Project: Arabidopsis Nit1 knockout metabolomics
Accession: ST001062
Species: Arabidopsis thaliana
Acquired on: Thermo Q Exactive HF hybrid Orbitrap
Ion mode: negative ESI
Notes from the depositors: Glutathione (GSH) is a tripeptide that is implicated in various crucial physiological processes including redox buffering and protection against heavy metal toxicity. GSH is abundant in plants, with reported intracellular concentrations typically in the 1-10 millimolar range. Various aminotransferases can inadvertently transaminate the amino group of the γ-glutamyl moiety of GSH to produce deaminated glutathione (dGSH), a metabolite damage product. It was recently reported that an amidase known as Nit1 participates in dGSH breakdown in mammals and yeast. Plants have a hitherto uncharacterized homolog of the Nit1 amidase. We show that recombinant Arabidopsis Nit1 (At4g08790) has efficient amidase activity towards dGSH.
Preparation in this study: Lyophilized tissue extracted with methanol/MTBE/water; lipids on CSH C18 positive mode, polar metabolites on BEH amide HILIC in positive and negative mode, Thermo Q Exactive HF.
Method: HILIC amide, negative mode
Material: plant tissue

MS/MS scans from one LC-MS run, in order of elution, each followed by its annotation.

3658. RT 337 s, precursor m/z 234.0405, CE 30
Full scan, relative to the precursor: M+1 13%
135.044:100[C8H7O2- loss of C3HNO3] 207.030:14
Tentative composition C11H8NO5-.

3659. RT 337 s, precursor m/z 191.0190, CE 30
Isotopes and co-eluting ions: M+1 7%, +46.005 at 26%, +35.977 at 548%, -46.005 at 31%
57.033:15[C3H5O-] 59.012:14[C2H3O2-] 71.013:23[C3H3O2-] 85.028:40[C4H5O2-] 87.008:45[C3H3O3-] 99.008:21[C4H3O3- loss of C2H4O4] 102.948:30 111.008:100[C5H3O3- loss of CH4O4] 112.987:49[C4HO4- loss of C2H6O3] 129.018:18[C5H5O4- loss of CH2O3]
The ion is C6H7O7-.

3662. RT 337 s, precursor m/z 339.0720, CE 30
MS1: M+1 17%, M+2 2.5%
71.013:9[C3H3O2-] 115.003:22[C4H3O4-] 133.013:100[C4H5O5-] 149.023:15[C8H5O3-] 164.047:58[C9H8O3-•] 179.071:5 223.061:93
The ion is C15H15O9-.

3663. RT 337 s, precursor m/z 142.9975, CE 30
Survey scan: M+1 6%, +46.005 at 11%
52.999:3 53.002:15[C3HO- loss of C2H2O4] 71.013:32[C3H3O2- loss of C2O3] 78.990:3 96.992:5[C4HO3- loss of CH2O2] 112.987:19[C4HO4- loss of CH2O] 115.002:3[C4H3O4- loss of CO] 124.987:37 140.983:6 142.998:100[C5H3O5- (precursor)]
The ion is C5H3O5-.

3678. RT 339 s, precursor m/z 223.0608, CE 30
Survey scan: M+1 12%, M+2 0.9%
147.044:5[C9H7O2- loss of C2H4O3] 149.023:60[C8H5O3- loss of C3H6O2] 164.047:100[C9H8O3-•] 223.061:17[C11H11O5- (precursor)]
The ion is C11H11O5-.

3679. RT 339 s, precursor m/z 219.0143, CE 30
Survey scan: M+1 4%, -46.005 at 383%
57.033:56[C3H5O-] 71.013:45[C3H3O2-] 73.028:12[C3H5O2-] 83.013:17[C4H3O2-] 85.028:15[C4H5O2-] 99.008:100[C4H3O3-] 111.008:48[C5H3O3-] 112.987:19[C4HO4-] 129.018:79[C5H5O4- loss of C2H2O4] 173.008:12[C6H5O6- loss of CH2O2]
The ion is C7H7O8-.

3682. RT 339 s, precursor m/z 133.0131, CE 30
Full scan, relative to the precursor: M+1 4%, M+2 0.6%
71.013:60[C3H3O2- loss of CH2O3] 72.992:13[C2HO3- loss of C2H4O2] 89.023:10[C3H5O3- loss of CO2] 115.003:100[C4H3O4- loss of H2O] 133.013:30[C4H5O5- (precursor)]
The ion is C4H5O5-.

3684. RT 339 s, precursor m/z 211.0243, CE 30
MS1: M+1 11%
108.020:28[C6H4O2-•] 123.044:21[C7H7O2- loss of C2O4] 142.998:8[C5H3O5- loss of C4H4O] 152.011:100[C7H4O4-•] 167.034:26[C8H7O4- loss of CO2] 196.001:12 211.025:87[C9H7O6- (precursor)]
C9H7O6-; most likely C9H8O6 as [M-H]-. No structure assigned. Likely class: Benzene and substituted derivatives.
Candidates for C9H8O6 [M-H]-, with the chance of each: 5-Carboxyvanillic acid, COc1cc(C(=O)O)cc(C(=O)O)c1O: 0.25; none of these: 0.75

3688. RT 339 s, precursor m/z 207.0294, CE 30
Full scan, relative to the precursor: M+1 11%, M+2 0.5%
91.054:6[C7H7-] 119.049:25[C8H7O- loss of C2O4] 135.044:100[C8H7O2- loss of C2O3] 207.030:10[C10H7O5- (precursor)]
The ion is C10H7O5-.

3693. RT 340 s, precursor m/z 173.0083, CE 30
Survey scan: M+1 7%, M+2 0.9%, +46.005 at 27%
59.013:9[C2H3O2- acetate or sugar cross-ring ion] 71.013:80[C3H3O2-] 73.028:5[C3H5O2- loss of C3O4] 83.013:11[C4H3O2- loss of C2H2O4] 99.008:36[C4H3O3- loss of C2H2O3] 111.008:8[C5H3O3- loss of CH2O3] 112.987:94[C4HO4- loss of C2H4O2] 124.987:13 142.998:100[C5H3O5- loss of CH2O] 173.008:12[C6H5O6- (precursor)]
C6H6O6, seen as [M-H]-. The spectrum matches Dehydroascorbic acid, O=C1OC(C(O)CO)C(=O)C1=O (MSI level 2).

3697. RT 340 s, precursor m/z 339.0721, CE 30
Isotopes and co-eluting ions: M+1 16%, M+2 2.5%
71.013:11[C3H3O2-] 115.002:23[C4H3O4-] 133.013:100[C4H5O5-] 149.023:12[C8H5O3-] 164.047:60[C9H8O3-•] 179.070:7[C10H11O3-] 223.061:95
The ion is C15H15O9-.

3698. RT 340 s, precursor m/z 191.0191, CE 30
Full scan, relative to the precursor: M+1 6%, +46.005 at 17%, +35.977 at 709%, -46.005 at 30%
57.033:36[C3H5O-] 59.012:21[C2H3O2-] 71.013:41[C3H3O2-] 85.028:69[C4H5O2-] 87.008:48[C3H3O3-] 99.007:36[C4H3O3- loss of C2H4O4] 102.947:40 111.008:100[C5H3O3- loss of CH4O4] 112.987:97[C4HO4- loss of C2H6O3] 129.018:49[C5H5O4- loss of CH2O3]
The ion is C6H7O7-.
